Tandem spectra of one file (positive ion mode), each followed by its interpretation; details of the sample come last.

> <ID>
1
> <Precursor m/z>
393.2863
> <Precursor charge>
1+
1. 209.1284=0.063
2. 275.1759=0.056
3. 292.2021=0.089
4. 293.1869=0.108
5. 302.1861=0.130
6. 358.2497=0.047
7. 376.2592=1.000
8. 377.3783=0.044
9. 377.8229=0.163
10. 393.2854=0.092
Ion formula C21H37N4O3+; adduct and structure open. Class: Benzene and substituted derivatives. RT 0.7 min.
Fragment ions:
209.1284 C11H17N2O2+
275.1759 C16H23N2O2+
292.2021 C16H26N3O2+
293.1869 C16H25N2O3+
302.1861 C19H26O3+•
358.2497 C21H32N3O2+ loss of H2O + NH3
376.2592 C21H34N3O3+ loss of NH3
393.2854 C21H37N4O3+ precursor

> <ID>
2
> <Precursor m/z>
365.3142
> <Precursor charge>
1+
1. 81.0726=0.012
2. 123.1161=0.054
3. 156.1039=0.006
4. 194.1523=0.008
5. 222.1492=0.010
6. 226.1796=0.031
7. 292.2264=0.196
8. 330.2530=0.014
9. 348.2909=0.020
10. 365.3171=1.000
Ion C22H41N2O2+, likely [M+H]+ of C22H40N2O2; structure open. RT 0.7 min.
Fragment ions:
123.1161 C9H15+
222.1492 C13H20NO2+
226.1796 C13H24NO2+
292.2264 C18H30NO2+ loss of C4H11N
348.2909 C22H38NO2+ loss of NH3
365.3171 C22H41N2O2+ precursor
Candidates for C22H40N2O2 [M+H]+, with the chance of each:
CCC(C)(CC)C1C(=O)N(C2CC(C)(C)NC(C)(C)C2)C(=O)C1C(C)C, p=0.06
CCCCCCCCCC1CC(=O)N(C2CC(C)(C)NC(C)(C)C2)C1=O (in silico), p=0.04
other, p=0.90

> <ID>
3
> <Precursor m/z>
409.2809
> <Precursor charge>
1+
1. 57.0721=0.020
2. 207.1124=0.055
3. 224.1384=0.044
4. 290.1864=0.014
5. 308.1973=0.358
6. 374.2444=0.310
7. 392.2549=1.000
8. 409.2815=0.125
Tentative composition C21H37N4O4+. RT 0.8 min.
Fragment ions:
207.1124 C11H15N2O2+
224.1384 C11H18N3O2+
308.1973 C16H26N3O3+
374.2444 C21H32N3O3+ loss of H2O + NH3
392.2549 C21H34N3O4+ loss of NH3
409.2815 C21H37N4O4+ precursor

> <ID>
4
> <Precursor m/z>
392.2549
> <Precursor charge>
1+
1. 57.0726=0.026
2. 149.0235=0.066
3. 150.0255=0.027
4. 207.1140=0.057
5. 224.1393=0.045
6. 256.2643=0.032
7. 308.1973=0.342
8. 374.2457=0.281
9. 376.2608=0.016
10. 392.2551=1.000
Ion C21H34N3O4+, likely [M+H]+ of C21H33N3O4; structure open. Class: Benzene and substituted derivatives. RT 0.9 min.
Fragment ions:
149.0235 C8H5O3+
207.1140 C11H15N2O2+
224.1393 C11H18N3O2+
308.1973 C16H26N3O3+ loss of C5H8O
374.2457 C21H32N3O3+ loss of H2O
392.2551 C21H34N3O4+ precursor
Candidates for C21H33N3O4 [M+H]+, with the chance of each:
CC(C)(C)C(=O)Nc1cc(NC(=O)C(C)(C)C)c(O)c(NC(=O)C(C)(C)C)c1 (in silico), p=0.12
other, p=0.88

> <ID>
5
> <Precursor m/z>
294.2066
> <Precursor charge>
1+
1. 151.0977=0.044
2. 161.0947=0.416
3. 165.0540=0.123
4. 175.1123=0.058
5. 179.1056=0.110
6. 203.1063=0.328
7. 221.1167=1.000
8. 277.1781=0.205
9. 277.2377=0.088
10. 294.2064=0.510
Ion formula C17H28NO3+; adduct and structure open. Class: Benzene and substituted derivatives. RT 0.9 min.
Fragment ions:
165.0540 C9H9O3+
175.1123 C12H15O+
179.1056 C11H15O2+
221.1167 C13H17O3+ loss of C4H11N
277.1781 C17H25O3+ loss of NH3
294.2064 C17H28NO3+ precursor

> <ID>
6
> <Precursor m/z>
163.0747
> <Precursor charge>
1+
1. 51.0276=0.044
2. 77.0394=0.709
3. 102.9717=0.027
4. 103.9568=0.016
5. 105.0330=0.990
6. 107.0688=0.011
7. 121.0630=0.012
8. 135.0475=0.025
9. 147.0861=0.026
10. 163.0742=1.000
Ion formula C10H11O2+; adduct and structure open. RT 1.0 min.
Fragment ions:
77.0394 C6H5+ loss of C4H6O2
105.0330 C7H5O+ loss of C3H6O
163.0742 C10H11O2+ precursor
Candidates, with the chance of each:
Allyl benzoate, C=CCOC(=O)c1ccccc1 as [M+H]+, p=0.32
Benzoylacetone, CC(=O)CC(=O)c1ccccc1 as [M+H]+, p=0.07
cyclopropyl benzoate, O=C(OC1CC1)c1ccccc1 as [M+H]+, p=0.04
3-hydroxypropyl benzoate, O=C(OCCCO)c1ccccc1 as [M+H-H2O]+, p=0.03
2-hydroxypropyl benzoate, CC(O)COC(=O)c1ccccc1 as [M+H-H2O]+, p=0.03
other, p=0.51

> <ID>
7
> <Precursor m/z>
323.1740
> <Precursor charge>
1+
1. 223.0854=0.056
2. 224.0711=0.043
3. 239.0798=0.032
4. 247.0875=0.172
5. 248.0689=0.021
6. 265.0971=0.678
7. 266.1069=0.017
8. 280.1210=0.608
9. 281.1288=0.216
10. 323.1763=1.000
Neutral formula C20H22N2O2 ([M+H]+); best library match 1,4-Bis(N-isopropylamino)anthraquinone, SMILES CC(C)Nc1ccc(NC(C)C)c2c1C(=O)c1ccccc1C2=O. Isomers are not excluded. RT 1.4 min.
Fragment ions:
223.0854 C14H11N2O+
224.0711 C14H10NO2+ loss of C6H13N
239.0798 C14H11N2O2+ loss of C6H12
265.0971 C16H13N2O2+ loss of C4H10
280.1210 C17H16N2O2+•
281.1288 C17H17N2O2+ loss of C3H6
323.1763 C20H23N2O2+ precursor

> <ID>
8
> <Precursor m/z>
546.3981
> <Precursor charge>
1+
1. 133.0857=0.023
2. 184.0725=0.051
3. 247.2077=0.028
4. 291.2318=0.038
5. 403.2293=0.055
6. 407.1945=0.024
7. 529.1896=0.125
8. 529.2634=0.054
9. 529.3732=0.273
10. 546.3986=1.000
Ion C29H56NO8+, likely [M+NH4]+ of C29H52O8; structure open. RT 1.4 min.
Fragment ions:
184.0725 C9H12O4+•
291.2318 C19H31O2+
403.2293 C20H35O8+
529.3732 C29H53O8+ loss of NH3
546.3986 C29H56NO8+ precursor
Candidates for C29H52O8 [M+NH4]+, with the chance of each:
CCCCCCCCCc1ccc(OCCOCCOCCOCCOCCOCCOCCO)cc1, p=0.37
CCCCCCC(C)(C)c1ccc(OCCOCCOCCOCCOCCOCCOCCO)cc1, p=0.09
CC(C)CCCCCCc1ccc(OCCOCCOCCOCCOCCOCCOCCO)cc1, p=0.04
other, p=0.50

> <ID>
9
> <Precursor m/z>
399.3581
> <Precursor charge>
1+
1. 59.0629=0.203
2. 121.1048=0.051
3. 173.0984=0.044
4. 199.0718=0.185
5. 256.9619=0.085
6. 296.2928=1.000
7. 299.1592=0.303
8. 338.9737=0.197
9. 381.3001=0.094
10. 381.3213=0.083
Ion C23H47N2O3+, likely [M+H]+ of C23H46N2O3; structure open. Class: Carboxylic acids and derivatives. RT 1.5 min.
Fragment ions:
296.2928 C19H38NO+
Candidates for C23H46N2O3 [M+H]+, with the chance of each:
pendecamaine, CCCCCCCCCCCCCCCC(=O)NCCC[N+](C)(C)CC(=O)[O-], p=0.47
other, p=0.53

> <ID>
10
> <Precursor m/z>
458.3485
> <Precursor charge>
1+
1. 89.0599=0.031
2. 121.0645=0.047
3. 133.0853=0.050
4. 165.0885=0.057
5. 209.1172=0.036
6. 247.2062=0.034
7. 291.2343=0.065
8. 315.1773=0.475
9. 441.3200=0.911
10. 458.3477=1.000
Ion C25H48NO6+, likely [M+NH4]+ of C25H44O6; structure open. Class: Benzene and substituted derivatives. RT 1.5 min.
Fragment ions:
121.0645 C8H9O+
441.3200 C25H45O6+ loss of NH3
458.3477 C25H48NO6+ precursor
Candidates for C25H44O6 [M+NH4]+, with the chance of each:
CCCCCCC(C)(C)c1ccc(OCCOCCOCCOCCOCCO)cc1, p=0.50
CCCCCCCCCc1ccc(OCCOCCOCCOCCOCCO)cc1, p=0.06
CCC(C)CCC(CC)c1ccc(OCCOCCOCCOCCOCCO)cc1, p=0.04
CCCCCC(C)(CC)c1ccc(OCCOCCOCCOCCOCCO)cc1, p=0.04
other, p=0.36

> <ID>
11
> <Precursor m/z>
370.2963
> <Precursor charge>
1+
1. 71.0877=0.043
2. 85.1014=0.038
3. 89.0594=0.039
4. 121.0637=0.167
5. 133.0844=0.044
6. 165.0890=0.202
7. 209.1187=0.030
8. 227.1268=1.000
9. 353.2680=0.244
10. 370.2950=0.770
Ion C21H40NO4+, likely [M+NH4]+ of C21H36O4; structure open. RT 1.6 min.
Fragment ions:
121.0637 C8H9O+
227.1268 C12H19O4+
353.2680 C21H37O4+ loss of NH3
370.2950 C21H40NO4+ precursor
Candidates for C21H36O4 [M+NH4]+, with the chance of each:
CCCCCCC(C)(C)c1ccc(OCCOCCOCCO)cc1, p=0.43
2-[2-[2-(4-nonylphenoxy)ethoxy]ethoxy]ethanol, CCCCCCCCCc1ccc(OCCOCCOCCO)cc1, p=0.03
other, p=0.54

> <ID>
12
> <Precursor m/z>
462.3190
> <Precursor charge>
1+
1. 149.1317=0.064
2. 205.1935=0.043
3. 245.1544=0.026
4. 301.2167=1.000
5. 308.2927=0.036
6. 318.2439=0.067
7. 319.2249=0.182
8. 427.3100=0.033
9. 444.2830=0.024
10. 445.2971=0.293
Ion formula C27H44NO5+; adduct and structure open. RT 1.7 min.
Fragment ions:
149.1317 C11H17+
205.1935 C15H25+
301.2167 C20H29O2+
318.2439 C20H32NO2+
319.2249 C20H31O3+
445.2971 C27H41O5+ loss of NH3

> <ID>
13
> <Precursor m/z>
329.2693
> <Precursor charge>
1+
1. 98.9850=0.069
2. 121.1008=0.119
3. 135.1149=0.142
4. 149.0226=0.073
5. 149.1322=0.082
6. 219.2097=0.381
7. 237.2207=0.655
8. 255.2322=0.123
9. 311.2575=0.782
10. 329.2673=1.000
Ion formula C19H37O4+; adduct and structure open. Class: Glycerolipids. RT 1.9 min.
Fragment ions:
121.1008 C9H13+
149.1322 C11H17+
219.2097 C16H27+
237.2207 C16H29O+ loss of C3H8O3
255.2322 C16H31O2+ loss of C3H6O2
311.2575 C19H35O3+ loss of H2O
329.2673 C19H37O4+ precursor

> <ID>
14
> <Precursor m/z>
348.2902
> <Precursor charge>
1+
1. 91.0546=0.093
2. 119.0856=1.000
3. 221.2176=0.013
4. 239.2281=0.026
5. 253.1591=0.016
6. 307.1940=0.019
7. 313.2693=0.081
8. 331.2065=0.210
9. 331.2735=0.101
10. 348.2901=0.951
Ion formula C22H38NO2+; adduct and structure open. RT 2.0 min.
Fragment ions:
91.0546 C7H7+
119.0856 C9H11+
348.2901 C22H38NO2+ precursor

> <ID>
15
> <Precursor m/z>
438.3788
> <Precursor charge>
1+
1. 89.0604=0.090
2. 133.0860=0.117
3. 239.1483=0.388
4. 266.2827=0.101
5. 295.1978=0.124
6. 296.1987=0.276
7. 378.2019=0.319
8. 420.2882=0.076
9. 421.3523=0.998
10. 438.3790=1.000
Ion C23H52NO6+, likely [M+NH4]+ of C23H48O6; structure open. RT 2.2 min.
Fragment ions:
239.1483 C10H23O6+
421.3523 C23H49O6+ loss of NH3
438.3790 C23H52NO6+ precursor
Candidates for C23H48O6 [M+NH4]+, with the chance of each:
2-[2-[2-[2-(2-tridecoxyethoxy)ethoxy]ethoxy]ethoxy]ethanol, CCCCCCCCCCCCCOCCOCCOCCOCCOCCO, p=0.30
other, p=0.70

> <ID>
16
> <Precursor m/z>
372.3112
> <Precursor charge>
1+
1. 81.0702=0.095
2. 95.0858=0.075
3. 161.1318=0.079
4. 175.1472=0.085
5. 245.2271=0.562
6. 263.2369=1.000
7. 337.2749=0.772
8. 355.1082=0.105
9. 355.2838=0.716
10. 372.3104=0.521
Ion formula C21H42NO4+; adduct and structure open. Class: Fatty Acyls. RT 2.2 min.
Fragment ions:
81.0702 C6H9+
95.0858 C7H11+
161.1318 C12H17+
175.1472 C13H19+
245.2271 C18H29+
263.2369 C18H31O+
337.2749 C21H37O3+ loss of H2O + NH3
355.2838 C21H39O4+ loss of NH3
372.3104 C21H42NO4+ precursor

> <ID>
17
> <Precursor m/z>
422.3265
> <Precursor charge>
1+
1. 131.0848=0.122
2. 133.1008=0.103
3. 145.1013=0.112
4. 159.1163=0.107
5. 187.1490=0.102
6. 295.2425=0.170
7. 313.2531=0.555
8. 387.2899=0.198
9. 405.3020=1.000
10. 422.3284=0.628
Ion formula C25H44NO4+; adduct and structure open. Class: Glycerolipids. RT 2.3 min.
Fragment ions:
131.0848 C10H11+
133.1008 C10H13+
145.1013 C11H13+
159.1163 C12H15+
187.1490 C14H19+
295.2425 C22H31+
313.2531 C22H33O+
387.2899 C25H39O3+ loss of H2O + NH3
405.3020 C25H41O4+ loss of NH3
422.3284 C25H44NO4+ precursor

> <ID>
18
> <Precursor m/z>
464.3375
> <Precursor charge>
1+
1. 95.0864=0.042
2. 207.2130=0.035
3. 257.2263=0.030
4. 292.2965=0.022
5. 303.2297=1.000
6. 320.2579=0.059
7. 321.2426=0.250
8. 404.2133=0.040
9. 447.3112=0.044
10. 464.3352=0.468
Ion formula C27H46NO5+; adduct and structure open. RT 2.4 min.
Fragment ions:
95.0864 C7H11+
303.2297 C20H31O2+
320.2579 C20H34NO2+
321.2426 C20H33O3+
447.3112 C27H43O5+ loss of NH3
464.3352 C27H46NO5+ precursor

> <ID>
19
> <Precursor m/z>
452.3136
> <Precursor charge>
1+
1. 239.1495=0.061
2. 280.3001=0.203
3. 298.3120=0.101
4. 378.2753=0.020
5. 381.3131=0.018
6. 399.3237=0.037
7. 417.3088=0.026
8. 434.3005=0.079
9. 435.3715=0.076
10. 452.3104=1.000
[M+H]+ of LPE O-17:1, C22H46NO6P. RT 2.4 min.
Fragment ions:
280.3001 C19H38N+
298.3120 C19H40NO+
378.2753 C19H41NO4P+ loss of C3H6O2
381.3131 C20H46O4P+ loss of C2HNO2
434.3005 C22H45NO5P+ loss of H2O
452.3104 C22H47NO6P+ precursor

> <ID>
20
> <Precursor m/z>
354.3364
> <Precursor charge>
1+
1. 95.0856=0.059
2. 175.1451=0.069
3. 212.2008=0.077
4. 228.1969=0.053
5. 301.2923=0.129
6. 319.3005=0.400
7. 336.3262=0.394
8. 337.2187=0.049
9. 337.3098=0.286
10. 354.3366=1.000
Ion formula C22H44NO2+; adduct and structure open. RT 2.6 min.
Fragment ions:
95.0856 C7H11+
212.2008 C13H26NO+
228.1969 C13H26NO2+
319.3005 C22H39O+ loss of H2O + NH3
336.3262 C22H42NO+ loss of H2O
337.3098 C22H41O2+ loss of NH3
354.3366 C22H44NO2+ precursor

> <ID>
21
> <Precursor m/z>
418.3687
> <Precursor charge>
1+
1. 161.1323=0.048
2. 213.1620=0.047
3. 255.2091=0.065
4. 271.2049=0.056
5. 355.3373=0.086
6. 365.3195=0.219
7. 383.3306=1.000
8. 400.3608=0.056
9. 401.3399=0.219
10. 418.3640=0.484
Ion C27H48NO2+, likely [M+NH4]+ of C27H44O2; structure open. Class: Steroids and steroid derivatives. RT 2.6 min.
Fragment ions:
161.1323 C12H17+
355.3373 C26H43+ loss of CH5NO2
365.3195 C27H41+ loss of 2 H2O + NH3
383.3306 C27H43O+ loss of H2O + NH3
401.3399 C27H45O2+ loss of NH3
418.3640 C27H48NO2+ precursor
Candidates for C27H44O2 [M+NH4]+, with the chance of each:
3beta-hydroxy-5-cholesten-26-al, CC(C=O)CCCC(C)C1CCC2C3CC=C4CC(O)CCC4(C)C3CCC12C, p=0.07
24-oxocholesterol (LMST01010133), CC(C)C(=O)CCC(C)C1CCC2C3CC=C4CC(O)CCC4(C)C3CCC12C, p=0.04
CC(C)CC=CC(C)C1CCC2C3CC(O)C4=CC(O)CCC4(C)C3CCC12C, p=0.04
22-ketocholesterol, CC(C)CCC(=O)C(C)C1CCC2C3CC=C4CC(O)CCC4(C)C3CCC12C, p=0.04
other, p=0.81

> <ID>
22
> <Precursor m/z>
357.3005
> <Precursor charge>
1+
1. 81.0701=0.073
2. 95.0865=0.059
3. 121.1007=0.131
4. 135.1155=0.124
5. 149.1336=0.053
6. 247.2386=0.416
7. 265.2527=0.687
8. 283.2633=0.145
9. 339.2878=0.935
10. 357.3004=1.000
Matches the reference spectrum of MG 18:1: C21H40O4, ion [M+H]+. The chain is known only by its carbons and double bonds. Belongs to monoacylglycerol. RT 2.8 min.
Fragment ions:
81.0701 C6H9+
95.0865 C7H11+
121.1007 C9H13+
149.1336 C11H17+
265.2527 C18H33O+ loss of C3H8O3
283.2633 C18H35O2+ loss of C3H6O2
339.2878 C21H39O3+ loss of H2O
357.3004 C21H41O4+ precursor

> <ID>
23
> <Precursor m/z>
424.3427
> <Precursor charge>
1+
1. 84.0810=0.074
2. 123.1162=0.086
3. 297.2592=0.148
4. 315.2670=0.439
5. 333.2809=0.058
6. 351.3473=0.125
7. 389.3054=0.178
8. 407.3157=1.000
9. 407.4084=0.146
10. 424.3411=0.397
Ion formula C25H46NO4+; adduct and structure open. RT 2.8 min.
Fragment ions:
123.1162 C9H15+
297.2592 C22H33+
315.2670 C22H35O+
333.2809 C22H37O2+ loss of C3H9NO2
389.3054 C25H41O3+ loss of H2O + NH3
407.3157 C25H43O4+ loss of NH3
424.3411 C25H46NO4+ precursor

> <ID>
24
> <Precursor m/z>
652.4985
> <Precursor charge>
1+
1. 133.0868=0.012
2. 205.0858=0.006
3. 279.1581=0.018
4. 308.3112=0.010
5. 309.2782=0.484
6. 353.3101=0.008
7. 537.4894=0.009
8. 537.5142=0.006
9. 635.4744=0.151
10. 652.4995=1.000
Ion C34H70NO10+, likely [M+NH4]+ of C34H66O10; structure open. RT 2.9 min.
Fragment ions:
309.2782 C20H37O2+
635.4744 C34H67O10+ loss of NH3
652.4995 C34H70NO10+ precursor
Candidates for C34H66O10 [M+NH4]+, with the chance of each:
CCCCCCCCC=CCCCCCCCC(=O)OCCOCCOCCOCCOCCOCCOCCOCCO, p=0.46
other, p=0.54

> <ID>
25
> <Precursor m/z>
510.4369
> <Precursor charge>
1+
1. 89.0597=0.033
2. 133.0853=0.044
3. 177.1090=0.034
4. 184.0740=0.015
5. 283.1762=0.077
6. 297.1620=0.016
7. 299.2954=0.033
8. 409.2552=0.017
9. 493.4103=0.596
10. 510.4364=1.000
Ion C27H60NO7+, likely [M+NH4]+ of C27H56O7; structure open. Class: Organooxygen compounds. RT 3.0 min.
Fragment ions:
283.1762 C12H27O7+
493.4103 C27H57O7+ loss of NH3
510.4364 C27H60NO7+ precursor
Candidates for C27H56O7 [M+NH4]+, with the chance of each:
CCCCCCCCCCCCCCCOCCOCCOCCOCCOCCOCCO, p=0.51
other, p=0.49

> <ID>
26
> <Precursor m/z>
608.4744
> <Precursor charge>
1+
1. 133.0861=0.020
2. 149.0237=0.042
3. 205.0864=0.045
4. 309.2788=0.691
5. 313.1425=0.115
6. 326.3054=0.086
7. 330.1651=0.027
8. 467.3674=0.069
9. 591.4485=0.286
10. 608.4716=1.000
Ion C32H66NO9+, likely [M+NH4]+ of C32H62O9; structure open. Class: Fatty Acyls. RT 3.0 min.
Fragment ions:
149.0237 C8H5O3+
205.0864 C12H13O3+
309.2788 C20H37O2+
326.3054 C20H40NO2+
591.4485 C32H63O9+ loss of NH3
608.4716 C32H66NO9+ precursor
Candidates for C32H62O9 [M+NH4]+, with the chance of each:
CCCCCCCCC=CCCCCCCCC(=O)OCCOCCOCCOCCOCCOCCOCCO (in silico), p=0.16
other, p=0.84

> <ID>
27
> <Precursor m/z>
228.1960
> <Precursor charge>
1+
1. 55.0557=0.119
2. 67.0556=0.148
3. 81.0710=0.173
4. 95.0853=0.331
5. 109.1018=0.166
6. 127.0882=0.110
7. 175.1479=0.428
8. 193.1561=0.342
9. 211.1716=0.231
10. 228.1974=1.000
Ion formula C13H26NO2+; adduct and structure open. Class: Fatty Acyls. RT 3.0 min.
Fragment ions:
81.0710 C6H9+
95.0853 C7H11+
109.1018 C8H13+
175.1479 C13H19+ loss of 2 H2O + NH3
228.1974 C13H26NO2+ precursor

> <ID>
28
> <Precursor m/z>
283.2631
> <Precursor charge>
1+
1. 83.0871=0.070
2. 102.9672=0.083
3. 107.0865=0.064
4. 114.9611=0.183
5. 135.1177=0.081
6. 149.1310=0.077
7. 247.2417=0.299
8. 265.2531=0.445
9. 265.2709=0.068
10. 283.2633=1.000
Ion formula C18H35O2+; adduct and structure open. RT 3.0 min.
Fragment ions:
107.0865 C8H11+
135.1177 C10H15+
247.2417 C18H31+ loss of 2 H2O
265.2531 C18H33O+ loss of H2O
283.2633 C18H35O2+ precursor

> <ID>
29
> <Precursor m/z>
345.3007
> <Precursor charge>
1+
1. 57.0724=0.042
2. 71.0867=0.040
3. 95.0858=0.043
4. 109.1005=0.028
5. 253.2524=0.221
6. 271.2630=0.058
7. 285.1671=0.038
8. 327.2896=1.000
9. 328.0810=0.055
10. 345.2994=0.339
Ion formula C20H41O4+; adduct and structure open. Class: Glycerolipids. RT 3.1 min.
Fragment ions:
71.0867 C5H11+
95.0858 C7H11+
253.2524 C17H33O+ loss of C3H8O3
271.2630 C17H35O2+ loss of C3H6O2
327.2896 C20H39O3+ loss of H2O
345.2994 C20H41O4+ precursor

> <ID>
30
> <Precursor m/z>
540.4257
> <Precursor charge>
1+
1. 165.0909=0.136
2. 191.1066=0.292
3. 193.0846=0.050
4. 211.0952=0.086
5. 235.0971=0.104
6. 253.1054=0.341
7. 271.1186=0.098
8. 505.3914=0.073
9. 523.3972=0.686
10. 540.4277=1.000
Tentative composition C31H58NO6+. RT 3.2 min.
Fragment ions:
165.0909 C10H13O2+
191.1066 C12H15O2+
193.0846 C11H13O3+
211.0952 C11H15O4+
235.0971 C13H15O4+
253.1054 C13H17O5+
271.1186 C13H19O6+
505.3914 C31H53O5+ loss of H2O + NH3
523.3972 C31H55O6+ loss of NH3
540.4277 C31H58NO6+ precursor

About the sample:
Organism or sample type: Mus musculus
Material: macrophages
Genotype: wild type
Treatment: adipocyte conditioned medium, BSA
Method: QTOF positive mode
Project: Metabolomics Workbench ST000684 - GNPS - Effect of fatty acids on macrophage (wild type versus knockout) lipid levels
